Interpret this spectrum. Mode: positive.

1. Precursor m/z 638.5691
95.0850 1
280.2617 1
283.2625 100 C18H35O2+
311.2936 99 C20H39O2+
337.2731 2
341.3034 1
414.8180 3
526.1867 2
582.2437 7
603.5431 1
620.5905 2
The ion is C39H76NO5+. Class: Glycerolipids. Confidence 0.99. Elutes at 1406 s.

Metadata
Organism or sample type: Homo sapiens
MS platform: LTQ Velos ETD
Sample metadata: clinical group: undiagnosed disease network participant (proband or relative); material: blood plasma; method: LC-MS/MS lipidomics, positive mode
Project: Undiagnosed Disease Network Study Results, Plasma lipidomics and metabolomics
